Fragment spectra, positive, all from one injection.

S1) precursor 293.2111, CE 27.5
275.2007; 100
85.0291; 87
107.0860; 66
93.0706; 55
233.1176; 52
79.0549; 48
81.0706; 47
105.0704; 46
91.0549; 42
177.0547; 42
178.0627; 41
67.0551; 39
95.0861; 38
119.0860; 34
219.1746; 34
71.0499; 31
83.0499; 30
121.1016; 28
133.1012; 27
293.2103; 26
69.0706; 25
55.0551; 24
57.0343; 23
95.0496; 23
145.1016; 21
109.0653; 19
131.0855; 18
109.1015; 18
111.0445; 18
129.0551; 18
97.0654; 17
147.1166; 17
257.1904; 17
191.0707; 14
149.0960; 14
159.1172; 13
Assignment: Fragments: 275.2007 C18H27O2+, 107.0860 C8H11+, 93.0706 C7H9+, 85.0291 C4H5O2+, 81.0706 C6H9+, 79.0549 C6H7+. The ion is C18H29O3+. (p = 1.00).

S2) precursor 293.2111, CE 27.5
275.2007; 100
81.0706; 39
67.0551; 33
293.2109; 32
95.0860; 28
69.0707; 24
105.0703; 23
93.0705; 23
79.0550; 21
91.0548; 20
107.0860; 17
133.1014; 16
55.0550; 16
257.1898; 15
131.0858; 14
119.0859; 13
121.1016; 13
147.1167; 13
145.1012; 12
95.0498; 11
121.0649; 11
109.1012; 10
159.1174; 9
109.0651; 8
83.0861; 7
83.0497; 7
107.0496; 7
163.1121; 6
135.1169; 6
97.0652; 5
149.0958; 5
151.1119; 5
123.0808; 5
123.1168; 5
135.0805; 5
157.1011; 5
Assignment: Main product ions: 275.2007 C18H27O2+, 105.0703 C8H9+, 95.0860 C7H11+, 81.0706 C6H9+, 69.0707 C5H9+, 67.0551 C5H7+. The ion is C18H29O3+. (p = 1.00).

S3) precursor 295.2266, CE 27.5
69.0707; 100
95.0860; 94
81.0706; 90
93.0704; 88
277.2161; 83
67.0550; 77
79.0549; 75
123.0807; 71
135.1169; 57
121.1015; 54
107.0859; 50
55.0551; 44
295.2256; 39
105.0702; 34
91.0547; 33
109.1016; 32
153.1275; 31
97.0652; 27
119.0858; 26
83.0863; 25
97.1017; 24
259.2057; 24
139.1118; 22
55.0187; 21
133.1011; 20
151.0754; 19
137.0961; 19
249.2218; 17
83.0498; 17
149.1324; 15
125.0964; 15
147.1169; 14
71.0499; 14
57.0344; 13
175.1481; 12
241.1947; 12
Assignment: Fragments: 95.0860 C7H11+, 81.0706 C6H9+, 69.0707 C5H9+. The ion is C18H31O3+. (p = 1.00).

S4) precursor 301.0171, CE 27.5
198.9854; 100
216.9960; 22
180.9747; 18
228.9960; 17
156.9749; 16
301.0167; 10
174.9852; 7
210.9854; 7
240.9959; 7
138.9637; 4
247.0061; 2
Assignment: No annotation.

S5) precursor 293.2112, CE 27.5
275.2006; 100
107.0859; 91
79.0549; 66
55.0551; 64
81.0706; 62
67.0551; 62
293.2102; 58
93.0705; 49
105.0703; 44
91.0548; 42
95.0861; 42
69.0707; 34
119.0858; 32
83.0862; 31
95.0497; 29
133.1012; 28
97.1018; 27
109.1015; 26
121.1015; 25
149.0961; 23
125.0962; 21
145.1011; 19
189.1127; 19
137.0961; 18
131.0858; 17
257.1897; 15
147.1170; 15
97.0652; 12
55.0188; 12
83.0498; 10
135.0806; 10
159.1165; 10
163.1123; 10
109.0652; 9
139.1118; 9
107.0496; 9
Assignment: Main product ions: 275.2006 C18H27O2+, 107.0859 C8H11+, 79.0549 C6H7+. Ion C18H29O3+, likely [M+H]+ of C18H28O3; structure open. (p = 0.76).

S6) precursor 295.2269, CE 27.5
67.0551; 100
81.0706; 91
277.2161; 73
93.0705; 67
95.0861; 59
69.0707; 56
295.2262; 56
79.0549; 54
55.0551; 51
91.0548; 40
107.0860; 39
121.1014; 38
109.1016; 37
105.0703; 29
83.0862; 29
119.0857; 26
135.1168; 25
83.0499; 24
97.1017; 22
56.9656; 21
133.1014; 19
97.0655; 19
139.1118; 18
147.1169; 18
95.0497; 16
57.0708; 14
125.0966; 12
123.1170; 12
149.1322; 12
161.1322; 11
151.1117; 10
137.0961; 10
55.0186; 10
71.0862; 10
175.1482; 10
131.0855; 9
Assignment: Assigned ions: 81.0706 C6H9+, 67.0551 C5H7+. The ion is C18H31O3+. (p = 1.00).

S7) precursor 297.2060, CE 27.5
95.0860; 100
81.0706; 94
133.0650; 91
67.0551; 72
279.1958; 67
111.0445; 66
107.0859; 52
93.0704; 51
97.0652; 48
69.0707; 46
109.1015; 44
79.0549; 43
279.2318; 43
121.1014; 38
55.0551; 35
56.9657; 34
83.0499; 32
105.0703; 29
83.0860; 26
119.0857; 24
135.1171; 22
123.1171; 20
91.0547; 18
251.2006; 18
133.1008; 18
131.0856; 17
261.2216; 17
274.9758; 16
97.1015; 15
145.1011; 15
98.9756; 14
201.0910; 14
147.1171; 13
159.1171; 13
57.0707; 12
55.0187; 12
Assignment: Assigned ions: 279.1958 C17H27O3+, 133.0650 C9H9O+, 111.0445 C6H7O2+, 95.0860 C7H11+, 81.0706 C6H9+, 67.0551 C5H7+. The ion is C17H29O4+. (p = 0.98).

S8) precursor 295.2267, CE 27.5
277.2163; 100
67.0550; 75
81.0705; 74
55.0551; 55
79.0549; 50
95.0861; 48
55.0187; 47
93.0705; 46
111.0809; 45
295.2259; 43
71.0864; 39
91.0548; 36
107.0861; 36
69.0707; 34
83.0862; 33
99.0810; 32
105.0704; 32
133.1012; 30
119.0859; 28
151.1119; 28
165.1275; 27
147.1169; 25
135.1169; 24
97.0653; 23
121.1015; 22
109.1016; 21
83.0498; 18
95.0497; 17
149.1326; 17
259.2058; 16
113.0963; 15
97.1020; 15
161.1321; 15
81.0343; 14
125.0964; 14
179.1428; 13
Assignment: Assigned ions: 277.2163 C18H29O2+, 81.0705 C6H9+, 67.0550 C5H7+, 55.0551 C4H7+. The ion is C18H31O3+. (p = 1.00).

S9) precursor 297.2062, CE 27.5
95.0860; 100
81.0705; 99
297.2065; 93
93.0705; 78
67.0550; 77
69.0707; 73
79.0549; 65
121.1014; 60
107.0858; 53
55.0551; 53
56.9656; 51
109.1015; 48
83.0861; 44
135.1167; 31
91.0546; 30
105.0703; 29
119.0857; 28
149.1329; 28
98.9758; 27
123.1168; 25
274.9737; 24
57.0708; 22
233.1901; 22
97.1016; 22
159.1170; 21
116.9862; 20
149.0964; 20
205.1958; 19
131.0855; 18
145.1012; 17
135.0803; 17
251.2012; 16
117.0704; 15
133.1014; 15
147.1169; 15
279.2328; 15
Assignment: Assigned ions: 95.0860 C7H11+, 93.0705 C7H9+, 81.0705 C6H9+, 67.0550 C5H7+. The ion is C17H29O4+. (p = 0.96).

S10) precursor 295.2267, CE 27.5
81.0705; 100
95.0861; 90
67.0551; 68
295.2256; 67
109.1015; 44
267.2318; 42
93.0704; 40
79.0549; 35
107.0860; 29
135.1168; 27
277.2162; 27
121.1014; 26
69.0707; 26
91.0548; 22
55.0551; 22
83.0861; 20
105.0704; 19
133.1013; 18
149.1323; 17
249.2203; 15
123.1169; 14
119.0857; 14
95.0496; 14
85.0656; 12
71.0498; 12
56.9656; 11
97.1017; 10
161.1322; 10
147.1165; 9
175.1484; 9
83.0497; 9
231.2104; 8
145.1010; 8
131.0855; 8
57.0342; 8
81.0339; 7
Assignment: Fragments: 109.1015 C8H13+, 95.0861 C7H11+, 81.0705 C6H9+, 67.0551 C5H7+. The ion is C18H31O3+. (p = 1.00).

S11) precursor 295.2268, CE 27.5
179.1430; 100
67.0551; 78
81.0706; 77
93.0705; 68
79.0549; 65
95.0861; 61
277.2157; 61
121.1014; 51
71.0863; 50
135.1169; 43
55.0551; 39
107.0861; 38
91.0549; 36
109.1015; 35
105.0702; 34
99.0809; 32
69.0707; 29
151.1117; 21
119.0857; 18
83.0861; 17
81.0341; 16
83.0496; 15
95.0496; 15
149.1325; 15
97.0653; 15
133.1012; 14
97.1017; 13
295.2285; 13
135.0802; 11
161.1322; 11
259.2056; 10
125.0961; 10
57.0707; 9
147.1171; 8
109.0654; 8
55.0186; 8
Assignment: Main product ions: 179.1430 C12H19O+, 67.0551 C5H7+. Ion C18H31O3+, likely [M+H]+ of C18H30O3; structure open. (p = 0.74).

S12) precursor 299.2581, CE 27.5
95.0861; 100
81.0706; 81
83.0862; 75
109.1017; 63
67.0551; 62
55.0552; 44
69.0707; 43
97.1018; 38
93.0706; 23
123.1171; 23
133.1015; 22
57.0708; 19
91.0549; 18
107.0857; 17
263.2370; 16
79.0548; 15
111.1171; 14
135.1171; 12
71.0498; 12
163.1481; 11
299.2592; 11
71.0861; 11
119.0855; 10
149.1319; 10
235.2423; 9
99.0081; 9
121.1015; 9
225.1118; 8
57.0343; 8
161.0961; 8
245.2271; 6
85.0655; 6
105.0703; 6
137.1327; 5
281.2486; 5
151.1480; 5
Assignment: Fragments: 95.0861 C7H11+, 83.0862 C6H11+, 81.0706 C6H9+. The ion is C18H35O3+. (p = 1.00).

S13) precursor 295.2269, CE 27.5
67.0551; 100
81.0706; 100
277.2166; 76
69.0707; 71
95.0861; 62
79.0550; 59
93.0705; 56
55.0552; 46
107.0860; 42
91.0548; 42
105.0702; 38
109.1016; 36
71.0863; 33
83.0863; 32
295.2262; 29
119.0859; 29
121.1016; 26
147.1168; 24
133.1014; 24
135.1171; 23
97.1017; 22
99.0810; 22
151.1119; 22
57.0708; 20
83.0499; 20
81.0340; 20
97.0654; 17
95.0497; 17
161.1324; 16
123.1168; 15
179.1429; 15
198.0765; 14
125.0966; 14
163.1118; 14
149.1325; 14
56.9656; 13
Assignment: Assigned ions: 277.2166 C18H29O2+, 81.0706 C6H9+, 67.0551 C5H7+. The ion is C18H31O3+. (p = 1.00).

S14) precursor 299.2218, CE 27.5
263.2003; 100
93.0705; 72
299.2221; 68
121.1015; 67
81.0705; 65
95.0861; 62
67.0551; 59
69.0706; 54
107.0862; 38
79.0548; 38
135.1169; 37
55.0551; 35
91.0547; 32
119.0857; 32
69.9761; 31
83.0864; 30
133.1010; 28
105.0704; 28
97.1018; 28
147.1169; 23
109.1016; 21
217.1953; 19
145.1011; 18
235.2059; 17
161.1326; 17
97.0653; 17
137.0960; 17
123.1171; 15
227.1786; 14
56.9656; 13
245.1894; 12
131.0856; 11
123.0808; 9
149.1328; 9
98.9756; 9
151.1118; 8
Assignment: Fragment formulas: 263.2003 C17H27O2+, 121.1015 C9H13+, 95.0861 C7H11+, 93.0705 C7H9+, 81.0705 C6H9+, 67.0551 C5H7+. The ion is C17H31O4+. (p = 1.00).

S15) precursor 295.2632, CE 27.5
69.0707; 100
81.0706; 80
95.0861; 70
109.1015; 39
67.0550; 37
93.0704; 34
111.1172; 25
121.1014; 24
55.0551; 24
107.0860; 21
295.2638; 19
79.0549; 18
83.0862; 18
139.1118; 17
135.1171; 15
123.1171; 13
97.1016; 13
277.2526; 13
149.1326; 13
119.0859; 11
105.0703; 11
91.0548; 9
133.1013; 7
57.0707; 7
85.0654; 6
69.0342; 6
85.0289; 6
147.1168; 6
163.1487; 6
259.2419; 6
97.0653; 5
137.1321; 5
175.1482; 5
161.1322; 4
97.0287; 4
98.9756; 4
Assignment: Fragments: 109.1015 C8H13+, 95.0861 C7H11+, 93.0704 C7H9+, 81.0706 C6H9+, 69.0707 C5H9+, 67.0550 C5H7+. The ion is C19H35O2+. (p = 1.00).

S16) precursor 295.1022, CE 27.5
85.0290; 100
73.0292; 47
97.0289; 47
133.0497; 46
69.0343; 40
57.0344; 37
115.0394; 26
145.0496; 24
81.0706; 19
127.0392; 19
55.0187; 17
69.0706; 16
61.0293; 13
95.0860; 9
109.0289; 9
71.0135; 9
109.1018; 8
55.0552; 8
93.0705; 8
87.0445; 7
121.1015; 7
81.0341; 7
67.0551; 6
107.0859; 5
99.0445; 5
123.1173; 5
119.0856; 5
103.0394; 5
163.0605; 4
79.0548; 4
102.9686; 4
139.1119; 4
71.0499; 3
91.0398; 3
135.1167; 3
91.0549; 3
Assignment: Peaks explained: 85.0290 C4H5O2+, 73.0292 C3H5O2+. The ion is C11H19O9+. (p = 1.00).

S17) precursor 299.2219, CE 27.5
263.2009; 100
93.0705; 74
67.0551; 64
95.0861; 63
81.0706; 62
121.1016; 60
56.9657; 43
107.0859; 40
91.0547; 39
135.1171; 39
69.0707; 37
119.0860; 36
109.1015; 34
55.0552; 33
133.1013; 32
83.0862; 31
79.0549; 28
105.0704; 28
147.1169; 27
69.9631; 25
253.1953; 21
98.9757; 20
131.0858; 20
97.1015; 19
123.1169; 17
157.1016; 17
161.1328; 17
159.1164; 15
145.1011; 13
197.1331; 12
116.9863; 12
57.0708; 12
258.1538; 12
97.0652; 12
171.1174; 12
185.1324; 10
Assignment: Main product ions: 263.2009 C17H27O2+, 95.0861 C7H11+, 93.0705 C7H9+, 67.0551 C5H7+. The ion is C17H31O4+. (p = 1.00).

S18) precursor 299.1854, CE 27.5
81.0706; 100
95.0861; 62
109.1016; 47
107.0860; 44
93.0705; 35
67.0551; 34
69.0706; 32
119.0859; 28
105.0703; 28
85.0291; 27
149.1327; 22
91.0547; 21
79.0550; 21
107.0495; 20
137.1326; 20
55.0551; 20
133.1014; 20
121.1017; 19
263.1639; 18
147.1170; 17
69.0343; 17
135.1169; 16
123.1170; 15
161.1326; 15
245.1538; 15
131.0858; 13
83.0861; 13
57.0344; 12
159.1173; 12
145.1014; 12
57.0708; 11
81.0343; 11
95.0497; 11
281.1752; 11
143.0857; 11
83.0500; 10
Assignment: Main product ions: 109.1016 C8H13+, 107.0860 C8H11+, 95.0861 C7H11+, 93.0705 C7H9+, 81.0706 C6H9+, 67.0551 C5H7+. The ion is C16H27O5+. (p = 0.98).

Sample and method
Study organism: Ilex latifolia
MS platform: Q Exactive
Data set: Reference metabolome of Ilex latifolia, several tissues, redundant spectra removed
